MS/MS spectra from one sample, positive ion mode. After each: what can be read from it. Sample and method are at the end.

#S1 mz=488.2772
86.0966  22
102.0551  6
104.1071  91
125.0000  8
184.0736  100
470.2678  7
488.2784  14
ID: lysophosphatidylcholine; LPC 16:4; C24H42NO7P; [M+H]+. The chain is known only by its carbons and double bonds. RT 8.6 min.
Annotated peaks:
- 488.2784: precursor
- 470.2678: C24H41NO6P+ (loss of H2O)
- 184.0736: C5H15NO4P+
- 125.0000: C2H6O4P+
- 104.1071: C5H14NO+
- 102.0551: C4H8NO2+
- 86.0966: C5H12N+

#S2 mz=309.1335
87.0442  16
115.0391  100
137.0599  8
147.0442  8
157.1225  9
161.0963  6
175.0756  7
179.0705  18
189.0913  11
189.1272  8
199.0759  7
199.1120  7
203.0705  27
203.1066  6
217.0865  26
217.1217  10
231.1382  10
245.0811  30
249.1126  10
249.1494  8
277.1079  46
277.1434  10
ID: Composition C16H21O6+; not identified further. RT 8.7 min.
Annotated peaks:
- 277.1079: C15H17O5+ (loss of CH4O)
- 249.1126: C14H17O4+ (loss of C2H4O2)
- 245.0811: C14H13O4+ (loss of C2H8O2)
- 231.1382: C15H19O2+ (loss of CH2O4)
- 217.1217: C14H17O2+ (loss of C2H4O4)
- 217.0865: C13H13O3+ (loss of C3H8O3)
- 203.1066: C13H15O2+
- 203.0705: C12H11O3+
- 199.1120: C14H15O+
- 199.0759: C13H11O2+
- 189.1272: C13H17O+
- 189.0913: C12H13O2+
- 179.0705: C10H11O3+
- 175.0756: C11H11O2+
- 161.0963: C11H13O+
- 157.1225: C9H17O2+
- 147.0442: C9H7O2+
- 137.0599: C8H9O2+
- 115.0391: C5H7O3+
- 87.0442: C4H7O2+

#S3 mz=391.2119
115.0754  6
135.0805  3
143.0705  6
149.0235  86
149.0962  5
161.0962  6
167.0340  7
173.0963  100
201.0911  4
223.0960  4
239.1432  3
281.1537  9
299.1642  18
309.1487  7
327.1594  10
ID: Likely formula C22H30O6 ([M+H]+, ion C22H31O6+). RT 8.7 min.
Annotated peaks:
- 327.1594: C20H23O4+ (loss of C2H8O2)
- 309.1487: C20H21O3+ (loss of C2H10O3)
- 299.1642: C19H23O3+ (loss of C3H8O3)
- 281.1537: C19H21O2+
- 173.0963: C12H13O+
- 167.0340: C8H7O4+
- 161.0962: C11H13O+
- 149.0962: C10H13O+
- 149.0235: C8H5O3+
- 143.0705: C7H11O3+
- 115.0754: C6H11O2+

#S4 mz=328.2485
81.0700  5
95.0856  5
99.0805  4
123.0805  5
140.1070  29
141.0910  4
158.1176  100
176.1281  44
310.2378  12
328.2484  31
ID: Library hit: CC(C)CC1NC(=O)CCCCCCCC(C)OC(=O)CC1O; C18H33NO4; [M+H]+. A positional isomer or stereoisomer could give the same spectrum. RT 8.8 min.
Annotated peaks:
- 328.2484: precursor
- 310.2378: C18H32NO3+ (loss of H2O)
- 176.1281: C8H18NO3+
- 158.1176: C8H16NO2+
- 140.1070: C8H14NO+
- 123.0805: C8H11O+

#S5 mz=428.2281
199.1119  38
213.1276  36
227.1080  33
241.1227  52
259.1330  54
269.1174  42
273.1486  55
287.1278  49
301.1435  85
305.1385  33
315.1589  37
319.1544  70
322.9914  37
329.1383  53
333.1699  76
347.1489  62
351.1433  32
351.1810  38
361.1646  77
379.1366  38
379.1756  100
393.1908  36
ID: Likely formula C21H30O8 ([M+NH4]+, ion C21H34NO8+). RT 8.8 min.
Annotated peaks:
- 393.1908: C21H29O7+ (loss of H2O + NH3)
- 379.1756: C20H27O7+ (loss of CH7NO)
- 361.1646: C20H25O6+ (loss of CH9NO2)
- 351.1810: C19H27O6+ (loss of C2H7NO2)
- 351.1433: C18H23O7+ (loss of C3H11NO)
- 347.1489: C19H23O6+ (loss of C2H11NO2)
- 333.1699: C19H25O5+ (loss of C2H9NO3)
- 329.1383: C19H21O5+ (loss of C2H13NO3)
- 319.1544: C18H23O5+
- 315.1589: C19H23O4+
- 301.1435: C18H21O4+
- 213.1276: C15H17O+
- 199.1119: C14H15O+

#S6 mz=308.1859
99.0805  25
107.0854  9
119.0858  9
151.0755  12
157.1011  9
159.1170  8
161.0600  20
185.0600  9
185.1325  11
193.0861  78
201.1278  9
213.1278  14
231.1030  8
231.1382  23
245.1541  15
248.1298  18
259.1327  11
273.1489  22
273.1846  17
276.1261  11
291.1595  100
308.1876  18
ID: Likely formula C17H22O4 ([M+NH4]+, ion C17H26NO4+). RT 8.8 min.
Annotated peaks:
- 308.1876: precursor
- 291.1595: C17H23O4+ (loss of NH3)
- 273.1489: C17H21O3+ (loss of H2O + NH3)
- 259.1327: C16H19O3+ (loss of CH7NO)
- 245.1541: C16H21O2+ (loss of CH5NO2)
- 231.1382: C15H19O2+ (loss of C2H7NO2)
- 213.1278: C15H17O+ (loss of C2H9NO3)
- 201.1278: C14H17O+
- 193.0861: C11H13O3+
- 185.1325: C14H17+
- 161.0600: C10H9O2+
- 159.1170: C12H15+
- 157.1011: C12H13+
- 151.0755: C9H11O2+
- 119.0858: C9H11+
- 107.0854: C8H11+
- 99.0805: C6H11O+

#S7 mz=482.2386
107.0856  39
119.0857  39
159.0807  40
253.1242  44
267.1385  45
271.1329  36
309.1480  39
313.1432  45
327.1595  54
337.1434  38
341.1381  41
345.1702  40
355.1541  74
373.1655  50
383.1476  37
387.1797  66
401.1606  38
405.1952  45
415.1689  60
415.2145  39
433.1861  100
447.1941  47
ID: Likely formula C24H32O9 ([M+NH4]+, ion C24H36NO9+). RT 8.8 min.
Annotated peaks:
- 433.1861: C23H29O8+ (loss of CH7NO)
- 401.1606: C22H25O7+ (loss of C2H11NO2)
- 387.1797: C22H27O6+ (loss of C2H9NO3)
- 373.1655: C21H25O6+
- 355.1541: C21H23O5+
- 345.1702: C20H25O5+
- 337.1434: C21H21O4+
- 271.1329: C17H19O3+
- 159.0807: C11H11O+
- 119.0857: C9H11+
- 107.0856: C8H11+

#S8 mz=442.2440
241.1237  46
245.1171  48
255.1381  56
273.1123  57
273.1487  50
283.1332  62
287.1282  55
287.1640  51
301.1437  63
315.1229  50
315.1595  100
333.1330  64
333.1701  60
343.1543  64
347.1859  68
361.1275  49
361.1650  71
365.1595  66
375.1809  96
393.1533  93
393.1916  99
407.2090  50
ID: Likely formula C22H32O8 ([M+NH4]+, ion C22H36NO8+). RT 8.8 min.
Annotated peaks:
- 393.1916: C21H29O7+ (loss of CH7NO)
- 375.1809: C21H27O6+ (loss of CH9NO2)
- 365.1595: C19H25O7+ (loss of C3H11NO)
- 361.1650: C20H25O6+ (loss of C2H11NO2)
- 347.1859: C20H27O5+ (loss of C2H9NO3)
- 343.1543: C20H23O5+ (loss of C2H13NO3)
- 333.1701: C19H25O5+
- 315.1595: C19H23O4+

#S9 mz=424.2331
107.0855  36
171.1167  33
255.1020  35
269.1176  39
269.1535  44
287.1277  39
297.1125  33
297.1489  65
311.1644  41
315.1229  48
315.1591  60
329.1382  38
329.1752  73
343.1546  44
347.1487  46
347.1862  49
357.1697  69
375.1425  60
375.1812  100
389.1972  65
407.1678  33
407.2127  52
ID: Likely formula C22H30O7 ([M+NH4]+, ion C22H34NO7+). RT 8.9 min.
Annotated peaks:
- 389.1972: C22H29O6+ (loss of H2O + NH3)
- 375.1812: C21H27O6+ (loss of CH7NO)
- 357.1697: C21H25O5+ (loss of CH9NO2)
- 347.1862: C20H27O5+ (loss of C2H7NO2)
- 347.1487: C19H23O6+ (loss of C3H11NO)
- 343.1546: C20H23O5+ (loss of C2H11NO2)
- 329.1752: C20H25O4+ (loss of C2H9NO3)
- 329.1382: C19H21O5+ (loss of C3H13NO2)
- 315.1591: C19H23O4+
- 311.1644: C20H23O3+
- 297.1489: C19H21O3+
- 171.1167: C13H15+
- 107.0855: C8H11+

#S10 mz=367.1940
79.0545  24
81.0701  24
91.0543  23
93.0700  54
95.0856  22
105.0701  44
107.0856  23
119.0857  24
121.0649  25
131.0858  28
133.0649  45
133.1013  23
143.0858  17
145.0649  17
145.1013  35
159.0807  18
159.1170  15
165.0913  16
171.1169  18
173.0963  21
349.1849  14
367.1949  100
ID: Formula only (level 4): ion C20H31O4S+; adduct uncertain. RT 8.9 min.
Annotated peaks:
- 367.1949: precursor
- 173.0963: C12H13O+
- 171.1169: C13H15+
- 165.0913: C10H13O2+
- 159.1170: C12H15+
- 159.0807: C11H11O+
- 145.1013: C11H13+
- 145.0649: C10H9O+
- 143.0858: C11H11+
- 133.1013: C10H13+
- 133.0649: C9H9O+
- 131.0858: C10H11+
- 121.0649: C8H9O+
- 119.0857: C9H11+
- 107.0856: C8H11+
- 105.0701: C8H9+
- 95.0856: C7H11+
- 93.0700: C7H9+
- 91.0543: C7H7+
- 81.0701: C6H9+
- 79.0545: C6H7+

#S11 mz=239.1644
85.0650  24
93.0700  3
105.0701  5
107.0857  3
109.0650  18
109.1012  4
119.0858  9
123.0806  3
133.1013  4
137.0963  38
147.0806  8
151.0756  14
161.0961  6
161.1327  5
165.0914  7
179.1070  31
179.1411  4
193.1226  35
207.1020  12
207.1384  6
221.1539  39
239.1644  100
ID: Composition C14H23O3+; not identified further. RT 8.9 min.
Annotated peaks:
- 239.1644: precursor
- 221.1539: C14H21O2+ (loss of H2O)
- 207.1384: C13H19O2+ (loss of CH4O)
- 193.1226: C12H17O2+ (loss of C2H6O)
- 179.1070: C11H15O2+ (loss of C3H8O)
- 165.0914: C10H13O2+ (loss of C4H10O)
- 161.1327: C12H17+ (loss of C2H6O3)
- 161.0961: C11H13O+ (loss of C3H10O2)
- 151.0756: C9H11O2+ (loss of C5H12O)
- 137.0963: C9H13O+
- 133.1013: C10H13+
- 123.0806: C8H11O+
- 119.0858: C9H11+
- 109.1012: C8H13+
- 109.0650: C7H9O+
- 107.0857: C8H11+
- 105.0701: C8H9+
- 93.0700: C7H9+
- 85.0650: C5H9O+

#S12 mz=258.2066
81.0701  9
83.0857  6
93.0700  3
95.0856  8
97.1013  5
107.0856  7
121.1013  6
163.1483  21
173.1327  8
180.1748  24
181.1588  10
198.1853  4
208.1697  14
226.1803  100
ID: Composition C14H28NO3+; not identified further. Likely class: Fatty Acyls. RT 9.0 min.
Annotated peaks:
- 226.1803: C13H24NO2+ (loss of CH4O)
- 208.1697: C13H22NO+ (loss of CH6O2)
- 181.1588: C12H21O+ (loss of C2H7NO2)
- 180.1748: C12H22N+ (loss of C2H6O3)
- 173.1327: C13H17+ (loss of CH11NO3)
- 163.1483: C12H19+ (loss of C2H9NO3)
- 121.1013: C9H13+
- 107.0856: C8H11+
- 97.1013: C7H13+
- 95.0856: C7H11+
- 83.0857: C6H11+
- 81.0701: C6H9+

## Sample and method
Source given for the study: Ocean Environmental Samples
Mass spectrometer: Q Exactive
Method: Q Exactive
Setting: ocean, CCE P2107 cruise
Project: 220420 CCEP2107JA EnvMetabOrbi
Accession: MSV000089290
